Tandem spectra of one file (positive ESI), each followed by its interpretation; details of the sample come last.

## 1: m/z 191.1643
115.1119 100 C7H15O+ (C3H8O2 lost)
97.1013 40 C7H13+ (C3H10O3 lost)
117.0911 27 C6H13O2+ (C4H10O lost)
173.1540 7 C10H21O2+ (H2O lost)
191.1649 4 precursor
99.0806 3
Identity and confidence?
C10H23O3+; most likely C10H22O3 as [M+H]+. No structure assigned. Retention time: 421 s.
Possible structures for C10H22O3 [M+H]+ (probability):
1-(1-butoxypropan-2-yloxy)propan-2-ol, CCCCOCC(C)OCC(C)O (0.22)
none of these (0.78)

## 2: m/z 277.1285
157.0497 100 C7H9O4+ (C5H12O3 lost)
133.0496 15 C5H9O4+ (C7H12O3 lost)
129.0183 10 C5H5O4+ (C7H16O3 lost)
105.0184 7 C3H5O4+ (C9H16O3 lost)
203.0915 4 C9H15O5+ (C3H6O2 lost)
139.0027 3
115.0391 3 C5H7O3+ (C7H14O4 lost)
156.0741 3
157.0137 2
260.1212 2
Which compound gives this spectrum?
Level 2: Triethyl citrate | C12H20O7 | [M+H]+ | CCOC(=O)CC(O)(CC(=O)OCC)C(=O)OCC. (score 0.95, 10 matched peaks). Retention time: 421 s.

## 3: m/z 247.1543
111.0442 100 C6H7O2+ (C6H16O3 lost)
115.0755 78 C6H11O2+ (C6H12O3 lost)
143.0705 74 C7H11O3+ (C5H12O2 lost)
161.0811 70 C7H13O4+ (C5H10O lost)
129.0547 62 C6H9O3+ (C6H14O2 lost)
215.1282 21 C11H19O4+ (CH4O lost)
229.1437 19 C12H21O4+ (H2O lost)
83.0494 19 C5H7O+ (C7H16O4 lost)
97.0649 12 C6H9O+ (C6H14O4 lost)
147.0654 10 C6H11O4+ (C6H12O lost)
101.0599 10 C5H9O2+ (C7H14O3 lost)
87.0442 3
What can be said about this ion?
C12H23O5+; most likely C12H22O5 as [M+H]+. No structure assigned. Retention time: 421 s.

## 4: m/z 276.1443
155.0704 100 C8H11O3+ (C4H11NO3 lost)
259.1178 64 C12H19O6+ (NH3 lost)
87.0442 29 C4H7O2+ (C8H15NO4 lost)
173.0810 21 C8H13O4+ (C4H9NO2 lost)
276.1452 20 precursor
241.1075 10 C12H17O5+ (H2O + NH3 lost)
191.0916 4
183.1022 3
115.0753 2
What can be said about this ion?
The ion is C12H22NO6+. Retention time: 422 s.

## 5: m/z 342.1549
193.0496 100 C10H9O4+ (C6H15NO3 lost)
149.0235 19 C8H5O3+ (C8H19NO4 lost)
237.0759 17 C12H13O5+ (C4H11NO2 lost)
325.1284 10 C16H21O7+ (NH3 lost)
281.1021 7 C14H17O6+ (C2H7NO lost)
Identity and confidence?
C16H24NO7+; most likely C16H20O7 as [M+NH4]+. No structure assigned. Retention time: 423 s.
Possible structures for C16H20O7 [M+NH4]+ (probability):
O=C1OCCOCCOCCOCCOC(=O)c2cccc1c2 (0.27)
O=C1OCCOCCOCCOCCOC(=O)c2ccccc21 (0.08)
O=C1OCCOCCOCCOCCOC(=O)c2ccc1cc2 (0.04)
none of these (0.61)

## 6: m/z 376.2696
156.1385 100 C9H18NO+
186.1490 69 C10H20NO2+ (C9H18O4 lost)
89.0598 66 C4H9O2+
139.1118 48 C9H15O+
85.0650 48 C5H9O+
173.1174 46 C9H17O3+
99.0806 38 C6H11O+
223.1542 27 C10H23O5+ (C9H15NO lost)
240.1960 25 C14H26NO2+ (C5H12O4 lost)
201.1486 24 C11H21O3+ (C8H17NO3 lost)
174.1490 21 C9H20NO2+
87.0442 20 C4H7O2+
358.2592 19 C19H36NO5+ (H2O lost)
81.0701 18 C6H9+
99.0442 15 C5H7O2+
154.1228 14 C9H16NO+
172.1334 14 C9H18NO2+
107.0704 13 C4H11O3+
What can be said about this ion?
The ion is C19H38NO6+. Retention time: 425 s.

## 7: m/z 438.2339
187.0964 100 C9H15O4+
155.0702 80 C8H11O3+
217.1071 51 C10H17O5+
173.0808 33 C8H13O4+
111.0440 30 C6H7O2+
403.1962 29 C19H31O9+ (H2O + NH3 lost)
143.0703 15 C7H11O3+
161.0808 14 C7H13O4+
115.0753 12 C6H11O2+
129.0545 10 C6H9O3+
389.1806 10 C18H29O9+ (CH7NO lost)
83.0492 7 C5H7O+
261.1333 7 C12H21O6+ (C7H15NO4 lost)
249.1332 7 C11H21O6+ (C8H15NO4 lost)
359.1700 3
199.0963 3
101.0597 3
127.0752 2
Annotation?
C19H36NO10+; most likely C19H32O10 as [M+NH4]+. No structure assigned. Class: Carboxylic acids and derivatives. Retention time: 428 s.

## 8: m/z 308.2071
215.1281 100 C11H19O4+ (C3H11NO2 lost)
273.1699 33 C14H25O5+ (H2O + NH3 lost)
197.1173 17 C11H17O3+ (C3H13NO3 lost)
199.1330 10 C11H19O3+ (C3H11NO3 lost)
103.0755 10 C5H11O2+
291.1806 9 C14H27O6+ (NH3 lost)
229.1437 8 C12H21O4+ (C2H9NO2 lost)
125.0962 8 C8H13O+ (C6H17NO5 lost)
97.1013 6 C7H13+
189.1123 4
99.0441 4
87.0443 2
What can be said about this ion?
C14H30NO6+; most likely C14H26O6 as [M+NH4]+. No structure assigned. Retention time: 428 s.
Possible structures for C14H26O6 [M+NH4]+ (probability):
COCCOCCOC(=O)CCCCCCCC(=O)O (in silico) (0.13)
none of these (0.87)

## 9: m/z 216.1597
170.1178 100 C9H16NO2+ (C2H6O lost)
86.0966 80 C5H12N+ (C6H10O3 lost)
128.1071 58 C7H14NO+ (*CN(CCCC)C(C)=O)
174.1491 11 C9H20NO2+ (C2H2O lost)
216.1589 3 precursor
Best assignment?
Best structure, with high confidence: Ethyl 3-(N-butylacetamido)propionate, CCCCN(CCC(=O)OCC)C(C)=O (C11H21NO3, [M+H]+). Class: Carboxylic acids and derivatives. Retention time: 429 s.
Possible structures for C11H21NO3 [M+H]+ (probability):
Ethyl 3-(N-butylacetamido)propionate, CCCCN(CCC(=O)OCC)C(C)=O (0.96)
none of these (0.04)

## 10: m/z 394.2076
187.0967 100 C9H15O4+
217.1073 58 C10H17O5+ (C7H15NO4 lost)
155.0704 43 C8H11O3+
173.0810 28 C8H13O4+
111.0442 18 C6H7O2+
143.0704 11 C7H11O3+
359.1713 11 C17H27O8+ (H2O + NH3 lost)
161.0810 8 C7H13O4+
115.0754 7 C6H11O2+
129.0546 7 C6H9O3+
249.1334 6 C11H21O6+ (C6H11NO3 lost)
83.0494 4 C5H7O+
227.1278 4
99.0441 3
345.1558 3
199.0965 3
151.0756 3
99.0806 2
What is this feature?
C17H32NO9+; most likely C17H28O9 as [M+NH4]+. No structure assigned. Retention time: 430 s.
Possible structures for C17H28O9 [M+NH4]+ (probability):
COC(=O)CCCCC(=O)OCCOCCOC(=O)CCCCC(=O)O (in silico) (0.14)
none of these (0.86)

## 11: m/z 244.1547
226.1440 100 C12H20NO3+ (H2O lost)
198.1490 78 C11H20NO2+ (CH2O2 lost)
98.0965 37 C6H12N+ (C6H10O4 lost)
116.1071 16 C6H14NO+ (C6H8O3 lost)
81.0701 14 C6H9+ (C6H13NO4 lost)
99.0805 10 C6H11O+ (C6H11NO3 lost)
244.1543 9 precursor
164.1435 4
208.1333 3
111.0441 3
114.0915 3
85.0650 2
Identity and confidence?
The ion is C12H22NO4+. Retention time: 430 s.

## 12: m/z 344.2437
226.1440 100 C12H20NO3+ (C6H14O2 lost)
244.1546 61 C12H22NO4+ (C6H12O lost)
198.1490 29 C11H20NO2+ (C7H14O3 lost)
98.0965 24 C6H12N+
116.1071 6 C6H14NO+
99.0805 5 C6H11O+
81.0701 4
Annotation?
The ion is C18H34NO5+. Retention time: 430 s.

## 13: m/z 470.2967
117.0547 100 C5H9O3+
87.0442 65 C4H7O2+
207.1230 37 C9H19O5+
353.1810 32 C15H29O9+ (C6H15NO lost)
133.0860 31 C6H13O3+
131.0704 24 C6H11O3+
89.0598 23 C4H9O2+
335.2069 15 C16H31O7+ (C5H13NO3 lost)
470.2962 15 precursor
121.0861 12 C5H13O3+
161.0811 11 C7H13O4+
129.0911 8 C7H13O2+
267.1441 8 C11H23O7+
249.1700 5 C12H25O5+
143.1068 5 C8H15O2+
175.0968 5 C8H15O4+
219.1230 5 C10H19O5+
103.0755 5 C5H11O2+
Annotation?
C21H44NO10+; most likely C21H40O10 as [M+NH4]+. No structure assigned. Retention time: 430 s.

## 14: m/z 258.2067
158.1177 100 C8H16NO2+ (C6H12O lost)
95.0856 45 C7H11+ (C7H17NO3 lost)
159.1017 39 C8H15O3+ (C6H13N lost)
141.0910 31 C8H13O2+ (C6H15NO lost)
142.1227 5
160.1333 2
123.0805 2
125.0962 2
What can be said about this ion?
The ion is C14H28NO3+. Retention time: 432 s.

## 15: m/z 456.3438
210.1491 100 C12H20NO2+
198.1490 98 C11H20NO2+
456.3436 73 precursor
170.1541 55 C10H20NO+
259.2019 34 C13H27N2O3+ (C11H19NO2 lost)
424.3174 23 C23H42N3O4+ (CH4O lost)
182.1540 22 C11H20NO+
369.2388 20 C19H33N2O5+ (C5H13N lost)
337.2120 20
99.0441 19 C5H7O2+
100.1122 18 C6H14N+
242.1752 15 C13H24NO3+
297.2542 14 C17H33N2O2+ (C7H13NO3 lost)
228.1598 14 C12H22NO3+
209.1650 14 C12H21N2O+
89.0599 13
88.1123 11 C5H14N+
133.0860 11
Best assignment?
C24H46N3O5+; most likely C24H45N3O5 as [M+H]+. No structure assigned. Retention time: 440 s.

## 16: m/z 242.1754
210.1492 100 C12H20NO2+ (CH4O lost)
182.1542 48 C11H20NO+ (C2H4O2 lost)
242.1729 28 precursor
100.1122 11 C6H14N+ (C7H10O3 lost)
134.0715 7
207.1383 5 C13H19O2+ (H2O + NH3 lost)
200.1082 3
225.1493 3
147.1172 2
165.1276 2
111.0441 2
What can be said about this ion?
The ion is C13H24NO3+. Retention time: 441 s.

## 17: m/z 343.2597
198.1490 100 C11H20NO2+ (C7H15NO2 lost)
170.1541 56 C10H20NO+ (C8H15NO3 lost)
343.2594 43 precursor
114.0915 38 C6H12NO+
256.1546 28 C13H22NO4+ (C5H13N lost)
224.1284 25
129.0911 18 C7H13O2+
96.0809 17 C6H10N+
206.1178 16
88.1122 10 C5H14N+
228.1597 8 C12H22NO3+ (C6H13NO lost)
178.1227 5 C11H16NO+ (C7H19NO3 lost)
146.1177 4 C7H16NO2+ (C11H19NO2 lost)
180.1385 4 C11H18NO+ (C7H17NO3 lost)
85.0650 4
325.2489 3
152.1438 2
What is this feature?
C18H35N2O4+; most likely C18H34N2O4 as [M+H]+. No structure assigned. Retention time: 441 s.
Possible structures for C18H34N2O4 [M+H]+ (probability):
CCCCCNC(=O)CCCCC(=O)NCCCCCC(=O)OC (in silico) (0.18)
none of these (0.82)

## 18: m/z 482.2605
187.0966 100 C9H15O4+
217.1073 100 C10H17O5+
155.0704 87 C8H11O3+
111.0442 48 C6H7O2+
173.0810 44 C8H13O4+
143.0704 31 C7H11O3+
161.0810 28 C7H13O4+
261.1335 27 C12H21O6+
249.1335 26 C11H21O6+
115.0755 19 C6H11O2+
129.0547 17 C6H9O3+
433.2073 13 C20H33O10+ (CH7NO lost)
403.1967 11 C19H31O9+ (C2H9NO2 lost)
83.0493 9 C5H7O+
89.0599 7 C4H9O2+
199.0966 6 C10H15O4+
98.0965 6
225.1602 5
Identity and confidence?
C21H40NO11+; most likely C21H36O11 as [M+NH4]+. No structure assigned. Retention time: 442 s.

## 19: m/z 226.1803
226.1803 100 precursor
180.1747 77 C12H22N+ (CH2O2 lost)
163.1482 34 C12H19+ (CH5NO2 lost)
81.0701 24 C6H9+ (C7H15NO2 lost)
83.0857 22 C6H11+ (C7H13NO2 lost)
95.0856 20 C7H11+ (C6H13NO2 lost)
208.1697 18 C13H22NO+ (H2O lost)
107.0856 17 C8H11+ (C5H13NO2 lost)
121.1012 17 C9H13+ (C4H11NO2 lost)
97.1013 14 C7H13+ (C6H11NO2 lost)
181.1587 12 C12H21O+ (CH3NO lost)
198.1853 10
173.1325 10 C13H17+ (2 H2O + NH3 lost)
93.0700 10 C7H9+ (C6H15NO2 lost)
124.1121 8 C8H14N+ (C5H10O2 lost)
97.0649 6 C6H9O+ (C7H15NO lost)
111.0805 6 C7H11O+ (C6H13NO lost)
138.1278 5 C9H16N+ (C4H8O2 lost)
What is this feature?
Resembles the [M+H-H2O]+ spectrum of Brassylic acid (O=C(O)CCCCCCCCCCCC(=O)O, m/z 227.1642); the precursor differs by +HN -O. That gives C13H24NO2+. Probably O replaced by NH (such as acid to amide); the site is not known. The scaffold is a hypothesis. Retention time: 448 s.

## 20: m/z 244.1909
226.1802 100 C13H24NO2+ (H2O lost)
180.1747 30 C12H22N+ (CH2O2 + H2O lost)
163.1482 14 C12H19+ (CH7NO3 lost)
208.1696 14 C13H22NO+ (2 H2O lost)
81.0700 7 C6H9+ (C7H17NO3 lost)
95.0855 6 C7H11+ (C6H15NO3 lost)
83.0856 6 C6H11+ (C7H15NO3 lost)
107.0855 6 C8H11+ (C5H15NO3 lost)
181.1586 5 C12H21O+ (CH5NO2 lost)
121.1012 5 C9H13+ (C4H13NO3 lost)
198.1852 5 C12H24NO+ (CH2O2 lost)
173.1325 4 C13H17+ (H9NO3 lost)
97.1012 4 C7H13+ (C6H13NO3 lost)
93.0699 3
124.1120 2
111.0805 2
Which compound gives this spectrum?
C13H26NO3+; most likely C13H25NO3 as [M+H]+. No structure assigned. Retention time: 448 s.
Possible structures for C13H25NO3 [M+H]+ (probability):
13-amino-13-oxotridecanoic acid, NC(=O)CCCCCCCCCCCC(=O)O (in silico) (0.21)
none of these (0.79)

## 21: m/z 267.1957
267.1956 100 precursor
213.1638 79 C16H21+ (3 H2O lost)
249.1850 65 C16H25O2+ (H2O lost)
231.1745 31 C16H23O+ (2 H2O lost)
175.1118 11
171.1169 10 C13H15+ (C3H12O3 lost)
157.1013 10
133.1012 8 C10H13+ (C6H14O3 lost)
173.1326 8 C13H17+ (C3H10O3 lost)
147.1168 7 C11H15+ (C5H12O3 lost)
189.1638 6 C14H21+ (C2H6O3 lost)
161.1326 5 C12H17+ (C4H10O3 lost)
203.1796 4 C15H23+ (CH2O2 + H2O lost)
189.1275 4 C13H17O+ (C3H10O2 lost)
149.0962 4 C10H13O+ (C6H14O2 lost)
135.1168 4 C10H15+ (C6H12O3 lost)
121.1012 4 C9H13+ (C7H14O3 lost)
163.1482 4 C12H19+ (C4H8O3 lost)
What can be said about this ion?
C16H27O3+; most likely C16H26O3 as [M+H]+. No structure assigned. Retention time: 450 s.

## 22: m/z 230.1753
198.1487 100 C11H20NO2+ (CH4O lost)
135.1167 37 C10H15+ (C2H9NO3 lost)
153.1273 24 C10H17O+ (C2H7NO2 lost)
152.1433 20 C10H18N+ (C2H6O3 lost)
180.1381 15 C11H18NO+ (CH6O2 lost)
163.1116 8 C11H15O+ (CH9NO2 lost)
107.0854 8 C8H11+ (C4H13NO3 lost)
170.1538 7 C10H20NO+ (C2H4O2 lost)
97.0647 7 C6H9O+ (C6H15NO2 lost)
93.0698 6 C7H9+ (C5H15NO3 lost)
81.0700 5 C6H9+ (C6H15NO3 lost)
95.0855 4 C7H11+ (C5H13NO3 lost)
145.1010 4
121.1011 3
79.0544 3
181.1221 3
109.1011 3
111.0804 3
Best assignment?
The ion is C12H24NO3+. Retention time: 452 s.

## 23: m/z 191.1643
89.0598 100 C4H9O2+ (C6H14O lost)
85.1014 92 C6H13+ (C4H10O3 lost)
107.0703 38 C4H11O3+ (C6H12 lost)
173.0963 30
117.0547 12
129.1275 3
149.0962 3
103.0390 3
Which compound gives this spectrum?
C10H23O3+; most likely C10H22O3 as [M+H]+. No structure assigned. Retention time: 455 s.
Possible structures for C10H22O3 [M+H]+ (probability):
2-[2-(Hexyloxy)ethoxy]ethanol, CCCCCCOCCOCCO (0.29)
2-[2-(3-methylpentoxy)ethoxy]ethanol, CCC(C)CCOCCOCCO (0.04)
none of these (0.67)

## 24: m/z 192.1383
192.1384 100 precursor
119.0492 96 C8H7O+ (*C(=O)c1cccc(C)c1)
100.0757 11 C5H10NO+ (*C(=O)N(CC)CC)
91.0542 2
109.0649 2
Annotation?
Best structure, with high confidence: DEET, CCN(CC)C(=O)c1cccc(C)c1 (C12H17NO, [M+H]+). Class: Benzene and substituted derivatives. Retention time: 457 s.
Possible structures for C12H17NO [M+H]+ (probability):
DEET, CCN(CC)C(=O)c1cccc(C)c1 (0.94)
none of these (0.06)

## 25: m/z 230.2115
177.1639 100 C13H21+ (2 H2O + NH3 lost)
195.1744 55 C13H23O+ (H2O + NH3 lost)
97.1013 46 C7H13+ (C6H15NO2 lost)
95.0856 44 C7H11+ (C6H17NO2 lost)
121.1012 44 C9H13+ (C4H15NO2 lost)
135.1169 36 C10H15+ (C3H13NO2 lost)
83.0857 33 C6H11+ (C7H17NO2 lost)
212.2010 31 C13H26NO+ (H2O lost)
81.0701 30 C6H9+ (C7H19NO2 lost)
107.0856 24 C8H11+ (C5H17NO2 lost)
97.0649 20 C6H9O+ (C7H19NO lost)
198.1489 19
125.0961 19 C8H13O+ (C5H15NO lost)
139.1118 19
111.0805 18 C7H11O+ (C6H17NO lost)
230.2115 18 precursor
109.1013 16 C8H13+ (C5H15NO2 lost)
93.0700 15 C7H9+ (C6H19NO2 lost)
Which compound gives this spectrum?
The ion is C13H28NO2+. Retention time: 459 s.

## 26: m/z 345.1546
155.0704 100 C8H11O3+ (C8H14O5 lost)
173.0810 68 C8H13O4+ (C8H12O4 lost)
345.1547 68 precursor
217.1073 35 C10H17O5+ (C6H8O3 lost)
111.0442 21 C6H7O2+
83.0494 10 C5H7O+
101.0598 6 C5H9O2+
127.0754 5 C7H11O2+
129.0546 4 C6H9O3+
199.0965 4
83.0857 3
113.0599 3
Best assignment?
The ion is C16H25O8+. Retention time: 461 s.

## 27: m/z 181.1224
107.0855 100 C8H11+ (C3H6O2 lost)
121.1012 92 C9H13+ (C2H4O2 lost)
149.0961 52 C10H13O+ (CH4O lost)
105.0700 23 C8H9+ (C3H8O2 lost)
93.0699 19 C7H9+ (C4H8O2 lost)
79.0544 12 C6H7+ (C5H10O2 lost)
181.1223 7 precursor
131.0855 7 C10H11+ (CH6O2 lost)
91.0542 3
75.0443 2
What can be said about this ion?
The ion is C11H17O2+. Retention time: 463 s.

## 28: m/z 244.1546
84.0810 100 C5H10N+ (C7H12O4 lost)
213.1121 43 C11H17O4+ (CH5N lost)
226.1805 23
184.1334 22 C10H18NO2+ (C2H4O2 lost)
212.1282 19 C11H18NO3+ (CH4O lost)
149.0962 18 C10H13O+ (C2H9NO3 lost)
209.1535 11
226.2160 9
121.1013 8 C9H13+ (C3H9NO4 lost)
85.0650 8 C5H9O+ (C7H13NO3 lost)
180.1750 7
163.1485 7
111.0440 7 C6H7O2+ (C6H15NO2 lost)
107.0854 6 C8H11+ (C4H11NO4 lost)
149.1326 6 C11H17+ (CH5NO4 lost)
102.0913 6 C5H12NO+ (C7H10O3 lost)
93.0699 6 C7H9+ (C5H13NO4 lost)
227.1279 5 C12H19O4+ (NH3 lost)
What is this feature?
The ion is C12H22NO4+. Retention time: 465 s.

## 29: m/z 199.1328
121.1013 100 C9H13+ (C2H6O3 lost)
149.0962 91 C10H13O+ (CH6O2 lost)
107.0856 91 C8H11+ (C3H8O3 lost)
181.1224 24 C11H17O2+ (H2O lost)
109.0649 24 C7H9O+ (C4H10O2 lost)
167.1068 24 C10H15O2+ (CH4O lost)
105.0700 20 C8H9+ (C3H10O3 lost)
139.0754 20 C8H11O2+ (C3H8O lost)
93.0700 19 C7H9+ (C4H10O3 lost)
125.0598 12 C7H9O2+ (C4H10O lost)
111.0805 11 C7H11O+ (C4H8O2 lost)
131.0856 11 C10H11+ (CH8O3 lost)
121.0649 10
167.0704 10
139.1118 9 C9H15O+ (C2H4O2 lost)
79.0545 9 C6H7+ (C5H12O3 lost)
81.0701 8 C6H9+ (C5H10O3 lost)
111.0442 8 C6H7O2+ (C5H12O lost)
Which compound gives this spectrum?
Level 3: related to the [M+H]+ ion of Methyl jasmonate, CCC=CCC1C(=O)CCC1CC(=O)OC, with -C2H2 (-26.0157 Da). That gives C11H18O3 ([M+H]+). Treat the relationship as a lead only. Retention time: 468 s.

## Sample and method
Source given for the study: environmental samples
Instrument: Q Exactive
This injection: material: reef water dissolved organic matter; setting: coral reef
Dataset: Moorea2021 Diel PearlJam Recharge
